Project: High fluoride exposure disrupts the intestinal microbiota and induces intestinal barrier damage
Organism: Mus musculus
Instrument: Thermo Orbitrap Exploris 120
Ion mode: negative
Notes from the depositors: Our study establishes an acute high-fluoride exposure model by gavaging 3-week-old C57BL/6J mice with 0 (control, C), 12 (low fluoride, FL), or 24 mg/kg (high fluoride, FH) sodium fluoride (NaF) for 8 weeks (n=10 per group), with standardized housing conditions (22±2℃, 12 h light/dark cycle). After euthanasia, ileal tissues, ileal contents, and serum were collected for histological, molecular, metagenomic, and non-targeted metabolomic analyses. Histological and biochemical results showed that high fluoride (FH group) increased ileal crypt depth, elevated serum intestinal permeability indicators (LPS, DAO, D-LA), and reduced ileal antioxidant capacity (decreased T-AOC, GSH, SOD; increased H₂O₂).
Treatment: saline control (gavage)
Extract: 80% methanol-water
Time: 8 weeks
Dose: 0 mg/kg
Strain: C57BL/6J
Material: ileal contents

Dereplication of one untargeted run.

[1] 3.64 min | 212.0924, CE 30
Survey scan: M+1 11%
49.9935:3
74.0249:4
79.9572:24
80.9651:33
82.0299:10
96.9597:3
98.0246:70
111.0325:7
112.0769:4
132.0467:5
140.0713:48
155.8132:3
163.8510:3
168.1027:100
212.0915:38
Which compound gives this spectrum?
Composition C10H14NO4-; not identified further. Class: Carboxylic acids and derivatives.
Peaks: m/z 212.0915 C10H14NO4- precursor; m/z 168.1027 C9H14NO2- loss of CO2; m/z 140.0713 C7H10NO2- loss of C3H4O2; m/z 112.0769 C6H10NO-; m/z 98.0246 C4H4NO2-; m/z 82.0299 C4H4NO-

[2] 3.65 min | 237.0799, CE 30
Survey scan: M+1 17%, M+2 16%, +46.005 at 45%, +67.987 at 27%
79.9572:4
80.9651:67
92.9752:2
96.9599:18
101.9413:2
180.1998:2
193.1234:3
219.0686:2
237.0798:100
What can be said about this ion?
Ion C9H17O5S-, likely [M-H]- of C9H18O5S; structure open.
Peaks: m/z 237.0798 C9H17O5S- precursor; m/z 96.9599 HO4S-; m/z 80.9651 HO3S-
Chance of each structure for C9H18O5S [M-H]-: CCCCCCOC(=O)CCS(=O)(=O)O (in silico), p=5%; 1-hydroxy-3-oxononane-1-sulfonic acid, CCCCCCC(=O)CC(O)S(=O)(=O)O, p=4%; CCCCCCC(CC(=O)O)S(=O)(=O)O (in silico), p=3%; something else, p=88%

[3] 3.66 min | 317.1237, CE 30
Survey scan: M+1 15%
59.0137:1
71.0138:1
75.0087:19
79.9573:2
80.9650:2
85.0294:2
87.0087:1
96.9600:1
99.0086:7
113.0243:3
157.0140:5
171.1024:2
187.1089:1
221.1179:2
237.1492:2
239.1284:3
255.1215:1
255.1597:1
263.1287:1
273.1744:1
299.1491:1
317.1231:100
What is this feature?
Ion C14H21O8-, likely [M-H]- of C14H22O8; structure open.
Peaks: m/z 317.1231 C14H21O8- precursor; m/z 239.1284 C13H19O4- loss of CH2O4; m/z 221.1179 C13H17O3- loss of CH4O5; m/z 171.1024 C9H15O3-; m/z 157.0140 C6H5O5-; m/z 113.0243 C5H5O3-; m/z 99.0086 C4H3O3-; m/z 87.0087 C3H3O3-; m/z 85.0294 C4H5O2-; m/z 75.0087 C2H3O3-; m/z 71.0138 C3H3O2-; m/z 59.0137 C2H3O2-

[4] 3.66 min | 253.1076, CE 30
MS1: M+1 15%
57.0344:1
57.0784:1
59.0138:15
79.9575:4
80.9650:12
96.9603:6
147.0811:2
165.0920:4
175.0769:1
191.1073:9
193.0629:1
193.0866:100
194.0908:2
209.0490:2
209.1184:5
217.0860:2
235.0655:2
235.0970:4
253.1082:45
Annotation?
Composition C13H17O5-; not identified further.
Peaks: m/z 253.1082 C13H17O5- precursor; m/z 209.1184 C12H17O3- loss of CO2; m/z 193.0866 C11H13O3- loss of C2H4O2; m/z 191.1073 C12H15O2- loss of CH2O3; m/z 165.0920 C10H13O2- loss of C3H4O3; m/z 59.0138 C2H3O2-

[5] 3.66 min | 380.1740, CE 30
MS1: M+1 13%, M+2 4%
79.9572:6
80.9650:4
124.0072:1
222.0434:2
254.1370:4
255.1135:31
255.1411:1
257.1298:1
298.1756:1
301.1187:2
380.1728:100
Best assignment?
The ion is best explained as C16H30NO7S-.
Peaks: m/z 380.1728 C16H30NO7S- precursor; m/z 222.0434 C7H12NO5S-; m/z 124.0072 C2H6NO3S-; m/z 80.9650 HO3S-

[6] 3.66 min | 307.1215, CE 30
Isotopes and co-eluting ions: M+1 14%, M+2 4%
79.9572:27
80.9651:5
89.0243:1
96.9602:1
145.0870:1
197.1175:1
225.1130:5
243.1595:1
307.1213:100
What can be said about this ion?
Ion C13H23O6S-, likely [M-H]- of C13H24O6S; structure open.
Peaks: m/z 307.1213 C13H23O6S- precursor; m/z 225.1130 C12H17O4- loss of CH6O2S; m/z 145.0870 C7H13O3-; m/z 80.9651 HO3S-

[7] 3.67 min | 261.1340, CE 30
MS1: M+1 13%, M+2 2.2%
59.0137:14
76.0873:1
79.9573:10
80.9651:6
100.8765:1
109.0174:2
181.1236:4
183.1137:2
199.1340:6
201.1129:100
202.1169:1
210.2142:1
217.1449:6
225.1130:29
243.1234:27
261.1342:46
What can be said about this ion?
Composition C12H21O6-; not identified further.
Peaks: m/z 261.1342 C12H21O6- precursor; m/z 243.1234 C12H19O5- loss of H2O; m/z 225.1130 C12H17O4- loss of 2 H2O; m/z 217.1449 C11H21O4- loss of CO2; m/z 201.1129 C10H17O4- loss of C2H4O2; m/z 199.1340 C11H19O3- loss of CH2O3; m/z 59.0137 C2H3O2-

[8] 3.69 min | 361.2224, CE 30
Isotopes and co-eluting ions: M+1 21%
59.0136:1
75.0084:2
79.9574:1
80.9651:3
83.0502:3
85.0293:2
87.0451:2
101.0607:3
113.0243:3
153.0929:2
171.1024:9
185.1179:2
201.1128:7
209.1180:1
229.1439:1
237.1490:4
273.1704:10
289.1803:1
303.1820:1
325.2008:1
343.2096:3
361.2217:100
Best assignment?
Ion C18H33O7-, likely [M-H]- of C18H34O7; structure open.
Peaks: m/z 361.2217 C18H33O7- precursor; m/z 325.2008 C18H29O5- loss of 2 H2O; m/z 289.1803 C18H25O3- loss of H8O4; m/z 273.1704 C14H25O5- loss of C4H8O2; m/z 229.1439 C12H21O4-; m/z 201.1128 C10H17O4-; m/z 185.1179 C10H17O3-; m/z 171.1024 C9H15O3-; m/z 113.0243 C5H5O3-; m/z 101.0607 C5H9O2-; m/z 87.0451 C4H7O2-; m/z 85.0293 C4H5O2-; m/z 83.0502 C5H7O-; m/z 75.0084 C2H3O3-; m/z 59.0136 C2H3O2-

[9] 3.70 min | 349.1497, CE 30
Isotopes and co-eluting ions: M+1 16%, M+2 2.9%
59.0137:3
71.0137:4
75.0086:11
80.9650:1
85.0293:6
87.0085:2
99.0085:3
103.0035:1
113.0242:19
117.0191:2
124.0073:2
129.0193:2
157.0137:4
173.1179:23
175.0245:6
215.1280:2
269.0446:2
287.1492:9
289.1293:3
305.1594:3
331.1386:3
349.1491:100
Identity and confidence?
Composition C15H25O9-; not identified further.
Peaks: m/z 349.1491 C15H25O9- precursor; m/z 331.1386 C15H23O8- loss of H2O; m/z 305.1594 C14H25O7- loss of CO2; m/z 289.1293 C13H21O7- loss of C2H4O2; m/z 287.1492 C14H23O6- loss of CH2O3; m/z 215.1280 C11H19O4-; m/z 175.0245 C6H7O6-; m/z 173.1179 C9H17O3-; m/z 157.0137 C6H5O5-; m/z 129.0193 C5H5O4-; m/z 117.0191 C4H5O4-; m/z 113.0242 C5H5O3-; m/z 103.0035 C3H3O4-; m/z 99.0085 C4H3O3-; m/z 87.0085 C3H3O3-; m/z 85.0293 C4H5O2-; m/z 75.0086 C2H3O3-; m/z 71.0137 C3H3O2-; m/z 59.0137 C2H3O2-

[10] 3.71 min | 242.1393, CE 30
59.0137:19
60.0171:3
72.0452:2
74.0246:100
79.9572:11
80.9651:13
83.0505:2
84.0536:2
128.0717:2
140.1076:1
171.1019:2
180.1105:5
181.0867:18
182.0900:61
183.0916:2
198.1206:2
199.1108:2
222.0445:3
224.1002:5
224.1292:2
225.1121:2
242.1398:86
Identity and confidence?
Ion C12H20NO4-, likely [M-H]- of C12H21NO4; structure open. Class: Carboxylic acids and derivatives.
Peaks: m/z 242.1398 C12H20NO4- precursor; m/z 181.0867 C10H13O3- loss of C2H7NO; m/z 74.0246 C2H4NO2-; m/z 59.0137 C2H3O2-

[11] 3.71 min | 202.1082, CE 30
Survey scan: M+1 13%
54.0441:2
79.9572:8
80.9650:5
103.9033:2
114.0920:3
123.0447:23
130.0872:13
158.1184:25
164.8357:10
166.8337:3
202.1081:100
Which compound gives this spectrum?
Ion C9H16NO4-, likely [M-H]- of C9H17NO4; structure open. Class: Carboxylic acids and derivatives.
Peaks: m/z 202.1081 C9H16NO4- precursor; m/z 158.1184 C8H16NO2- loss of CO2; m/z 130.0872 C6H12NO2- loss of C3H4O2; m/z 123.0447 C7H7O2- loss of C2H9NO2; m/z 114.0920 C6H12NO- loss of C3H4O3

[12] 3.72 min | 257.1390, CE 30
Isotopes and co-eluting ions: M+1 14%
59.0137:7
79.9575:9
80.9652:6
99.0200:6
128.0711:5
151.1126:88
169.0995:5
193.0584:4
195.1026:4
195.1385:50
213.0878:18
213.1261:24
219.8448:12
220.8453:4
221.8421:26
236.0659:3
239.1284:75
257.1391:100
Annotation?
Ion C13H21O5-, likely [M-H]- of C13H22O5; structure open.
Peaks: m/z 257.1391 C13H21O5- precursor; m/z 239.1284 C13H19O4- loss of H2O; m/z 195.1385 C12H19O2- loss of CH2O3; m/z 195.1026 C11H15O3- loss of C2H6O2; m/z 151.1126 C10H15O-; m/z 59.0137 C2H3O2-

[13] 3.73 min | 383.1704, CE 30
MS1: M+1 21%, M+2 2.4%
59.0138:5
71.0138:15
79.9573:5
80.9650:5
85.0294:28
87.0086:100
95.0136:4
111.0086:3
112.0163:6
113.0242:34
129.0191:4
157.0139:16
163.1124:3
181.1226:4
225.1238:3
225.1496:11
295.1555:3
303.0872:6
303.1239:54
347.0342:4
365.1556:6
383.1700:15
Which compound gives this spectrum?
Ion C19H27O8-, likely [M-H]- of C19H28O8; structure open.
Peaks: m/z 383.1700 C19H27O8- precursor; m/z 303.1239 C17H19O5- loss of C2H8O3; m/z 303.0872 C16H15O6- loss of C3H12O2; m/z 225.1496 C13H21O3-; m/z 157.0139 C6H5O5-; m/z 129.0191 C5H5O4-; m/z 113.0242 C5H5O3-; m/z 87.0086 C3H3O3-; m/z 85.0294 C4H5O2-; m/z 71.0138 C3H3O2-; m/z 59.0138 C2H3O2-

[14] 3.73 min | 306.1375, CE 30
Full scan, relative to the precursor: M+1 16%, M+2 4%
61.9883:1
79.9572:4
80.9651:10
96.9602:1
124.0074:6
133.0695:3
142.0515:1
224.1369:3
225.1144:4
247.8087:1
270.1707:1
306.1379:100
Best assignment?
Composition C13H24NO5S-; not identified further. Class: Fatty Acyls.
Peaks: m/z 306.1379 C13H24NO5S- precursor; m/z 142.0515 C6H8NO3-; m/z 133.0695 C6H13OS-; m/z 124.0074 C2H6NO3S-; m/z 96.9602 HO4S-; m/z 80.9651 HO3S-

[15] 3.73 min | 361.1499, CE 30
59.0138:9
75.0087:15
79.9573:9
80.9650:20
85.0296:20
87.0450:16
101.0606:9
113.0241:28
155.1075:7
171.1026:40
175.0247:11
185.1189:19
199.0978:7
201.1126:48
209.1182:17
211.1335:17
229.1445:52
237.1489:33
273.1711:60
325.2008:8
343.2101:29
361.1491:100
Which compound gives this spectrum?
Ion C16H25O9-, likely [M-H]- of C16H26O9; structure open.
Peaks: m/z 361.1491 C16H25O9- precursor; m/z 273.1711 C14H25O5- loss of C2O4; m/z 237.1489 C14H21O3-; m/z 229.1445 C12H21O4-; m/z 211.1335 C12H19O3-; m/z 209.1182 C12H17O3-; m/z 201.1126 C10H17O4-; m/z 199.0978 C10H15O4-; m/z 185.1189 C10H17O3-; m/z 175.0247 C6H7O6-; m/z 171.1026 C9H15O3-; m/z 155.1075 C9H15O2-; m/z 113.0241 C5H5O3-; m/z 101.0606 C5H9O2-; m/z 87.0450 C4H7O2-; m/z 85.0296 C4H5O2-; m/z 75.0087 C2H3O3-; m/z 59.0138 C2H3O2-

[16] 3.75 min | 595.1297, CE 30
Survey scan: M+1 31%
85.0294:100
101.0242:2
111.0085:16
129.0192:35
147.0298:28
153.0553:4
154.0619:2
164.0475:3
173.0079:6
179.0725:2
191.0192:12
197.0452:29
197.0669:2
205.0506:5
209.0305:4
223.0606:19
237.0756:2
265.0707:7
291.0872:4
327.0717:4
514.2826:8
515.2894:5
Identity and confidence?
Ion C26H27O16-, likely [M-H]- of C26H28O16; structure open. Class: Organooxygen compounds.
Peaks: m/z 291.0872 C15H15O6-; m/z 265.0707 C13H13O6-; m/z 223.0606 C11H11O5-; m/z 205.0506 C11H9O4-; m/z 197.0452 C9H9O5-; m/z 191.0192 C6H7O7-; m/z 173.0079 C6H5O6-; m/z 147.0298 C5H7O5-; m/z 129.0192 C5H5O4-; m/z 111.0085 C5H3O3-; m/z 85.0294 C4H5O2-
Chance of each structure for C26H28O16 [M-H]-: COc1cc(C=CC(=O)OC(C(=O)O)C(O)C(O)C(OC(=O)c2cc(OC)c(O)c(OC)c2)C(=O)O)cc(OC)c1O (in silico), p=12%; something else, p=88%

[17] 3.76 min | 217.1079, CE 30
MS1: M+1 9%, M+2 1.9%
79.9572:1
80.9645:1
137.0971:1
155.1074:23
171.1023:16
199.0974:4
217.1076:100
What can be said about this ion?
Tentative: 4-hydroxydecanedioic acid (C10H18O5, [M-H]-), O=C(O)CCCCCC(O)CCC(=O)O, or a close isomer.
Peaks: m/z 217.1076 C10H17O5- precursor; m/z 199.0974 C10H15O4- loss of H2O; m/z 171.1023 C9H15O3- loss of CH2O2; m/z 155.1074 C9H15O2- loss of CH2O3; m/z 137.0971 C9H13O- loss of CH4O4

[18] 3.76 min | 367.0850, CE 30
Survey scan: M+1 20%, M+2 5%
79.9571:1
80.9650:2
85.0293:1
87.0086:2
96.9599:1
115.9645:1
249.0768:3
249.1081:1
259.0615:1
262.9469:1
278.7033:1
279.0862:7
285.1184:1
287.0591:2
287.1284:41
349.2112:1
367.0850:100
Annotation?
Ion C17H19O7S-, likely [M-H]- of C17H20O7S; structure open.
Peaks: m/z 367.0850 C17H19O7S- precursor; m/z 287.1284 C17H19O4- loss of SO3; m/z 287.0591 C12H15O6S- loss of C5H4O; m/z 279.0862 C14H15O6- loss of C3H4OS; m/z 249.0768 C13H13O5-; m/z 80.9650 HO3S-

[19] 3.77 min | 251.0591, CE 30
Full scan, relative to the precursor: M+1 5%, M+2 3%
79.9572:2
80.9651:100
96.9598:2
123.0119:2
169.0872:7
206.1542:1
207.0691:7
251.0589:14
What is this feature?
Ion C9H15O6S-, likely [M-H]- of C9H16O6S; structure open.
Peaks: m/z 251.0589 C9H15O6S- precursor; m/z 207.0691 C8H15O4S- loss of CO2; m/z 169.0872 C9H13O3- loss of H2O3S; m/z 80.9651 HO3S-

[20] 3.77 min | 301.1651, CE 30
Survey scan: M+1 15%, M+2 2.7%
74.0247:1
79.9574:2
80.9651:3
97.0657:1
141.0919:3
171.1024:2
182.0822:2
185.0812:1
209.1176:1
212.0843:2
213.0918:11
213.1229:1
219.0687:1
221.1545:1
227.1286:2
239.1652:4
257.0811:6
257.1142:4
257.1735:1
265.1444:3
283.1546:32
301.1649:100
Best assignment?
Ion C15H25O6-, likely [M-H]- of C15H26O6; structure open.
Peaks: m/z 301.1649 C15H25O6- precursor; m/z 283.1546 C15H23O5- loss of H2O; m/z 265.1444 C15H21O4- loss of 2 H2O; m/z 239.1652 C14H23O3- loss of CH2O3; m/z 227.1286 C12H19O4- loss of C3H6O2; m/z 221.1545 C14H21O2- loss of CH4O4; m/z 213.0918 C14H13O2- loss of CH12O4; m/z 185.0812 C9H13O4-; m/z 171.1024 C9H15O3-; m/z 141.0919 C8H13O2-

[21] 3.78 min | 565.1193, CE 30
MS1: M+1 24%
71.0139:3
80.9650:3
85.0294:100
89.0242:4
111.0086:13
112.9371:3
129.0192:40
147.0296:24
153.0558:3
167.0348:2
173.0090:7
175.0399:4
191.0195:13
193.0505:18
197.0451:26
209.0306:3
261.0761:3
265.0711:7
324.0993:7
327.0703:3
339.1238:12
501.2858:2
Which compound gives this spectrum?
Ion C25H25O15-, likely [M-H]- of C25H26O15; structure open.
Peaks: m/z 339.1238 C20H19O5-; m/z 265.0711 C13H13O6-; m/z 197.0451 C9H9O5-; m/z 193.0505 C10H9O4-; m/z 191.0195 C6H7O7-; m/z 173.0090 C6H5O6-; m/z 147.0296 C5H7O5-; m/z 129.0192 C5H5O4-; m/z 111.0086 C5H3O3-; m/z 85.0294 C4H5O2-
Chance of each structure for C25H26O15 [M-H]-: COc1cc(C=CC(=O)OC(C(=O)O)C(O)C(O)C(OC(=O)c2cc(OC)c(O)c(OC)c2)C(=O)O)ccc1O (in silico), p=9%; COc1cc(C=CC(=O)OC(C(O)C(=O)O)C(O)C(OC(=O)c2cc(OC)c(O)c(OC)c2)C(=O)O)ccc1O (in silico), p=4%; COc1cc(C=CC(=O)OC(C(OC(=O)c2cc(OC)c(O)c(OC)c2)C(=O)O)C(O)C(O)C(=O)O)ccc1O (in silico), p=3%; something else, p=84%

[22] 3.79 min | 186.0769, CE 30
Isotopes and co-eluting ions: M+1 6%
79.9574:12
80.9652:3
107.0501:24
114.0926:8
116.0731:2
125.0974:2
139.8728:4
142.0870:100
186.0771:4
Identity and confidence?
Ion C8H12NO4-, likely [M-H]- of C8H13NO4; structure open.
Peaks: m/z 186.0771 C8H12NO4- precursor; m/z 142.0870 C7H12NO2- loss of CO2; m/z 114.0926 C6H12NO- loss of C2O3; m/z 107.0501 C7H7O- loss of CH5NO3

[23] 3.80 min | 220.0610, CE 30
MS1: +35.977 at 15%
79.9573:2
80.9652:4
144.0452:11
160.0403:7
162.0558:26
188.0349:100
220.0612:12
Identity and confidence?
Ion C11H10NO4-, likely [M-H]- of C11H11NO4; structure open.
Peaks: m/z 220.0612 C11H10NO4- precursor; m/z 188.0349 C10H6NO3- loss of CH4O; m/z 162.0558 C9H8NO2- loss of C2H2O2; m/z 160.0403 C9H6NO2- loss of C2H4O2; m/z 144.0452 C9H6NO- loss of C2H4O3

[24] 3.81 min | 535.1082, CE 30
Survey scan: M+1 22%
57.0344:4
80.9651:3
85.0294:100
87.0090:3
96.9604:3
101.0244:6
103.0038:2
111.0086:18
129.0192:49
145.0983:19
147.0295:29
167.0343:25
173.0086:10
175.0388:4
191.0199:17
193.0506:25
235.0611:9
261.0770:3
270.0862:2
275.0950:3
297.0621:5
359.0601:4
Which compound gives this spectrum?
Ion C24H23O14-, likely [M-H]- of C24H24O14; structure open. Class: Organooxygen compounds.
Peaks: m/z 235.0611 C12H11O5-; m/z 193.0506 C10H9O4-; m/z 191.0199 C6H7O7-; m/z 173.0086 C6H5O6-; m/z 167.0343 C8H7O4-; m/z 147.0295 C5H7O5-; m/z 129.0192 C5H5O4-; m/z 111.0086 C5H3O3-; m/z 101.0244 C4H5O3-; m/z 85.0294 C4H5O2-
Chance of each structure for C24H24O14 [M-H]-: COc1cc(C=CC(=O)OC(C(=O)O)C(O)C(O)C(OC(=O)c2ccc(O)c(OC)c2)C(=O)O)ccc1O (in silico), p=6%; COc1cc(C=CC(=O)OC(C(O)C(=O)O)C(O)C(OC(=O)c2ccc(O)c(OC)c2)C(=O)O)ccc1O (in silico), p=3%; COc1cc(C=CC(=O)OC(C(=O)O)C(O)C(OC(=O)c2ccc(O)c(OC)c2)C(O)C(=O)O)ccc1O (in silico), p=3%; something else, p=88%

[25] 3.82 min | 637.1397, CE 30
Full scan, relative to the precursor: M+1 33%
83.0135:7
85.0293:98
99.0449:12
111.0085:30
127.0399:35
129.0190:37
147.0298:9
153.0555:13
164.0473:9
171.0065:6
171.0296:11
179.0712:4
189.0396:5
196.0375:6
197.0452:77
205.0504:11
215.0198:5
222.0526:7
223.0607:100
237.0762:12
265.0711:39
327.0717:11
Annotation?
Ion C28H29O17-, likely [M-H]- of C28H30O17; structure open.
Peaks: m/z 327.0717 C14H15O9-; m/z 265.0711 C13H13O6-; m/z 237.0762 C12H13O5-; m/z 223.0607 C11H11O5-; m/z 215.0198 C8H7O7-; m/z 205.0504 C11H9O4-; m/z 197.0452 C9H9O5-; m/z 189.0396 C7H9O6-; m/z 179.0712 C10H11O3-; m/z 171.0296 C7H7O5-; m/z 153.0555 C8H9O3-; m/z 147.0298 C5H7O5-; m/z 129.0190 C5H5O4-; m/z 127.0399 C6H7O3-; m/z 111.0085 C5H3O3-; m/z 99.0449 C5H7O2-; m/z 85.0293 C4H5O2-; m/z 83.0135 C4H3O2-
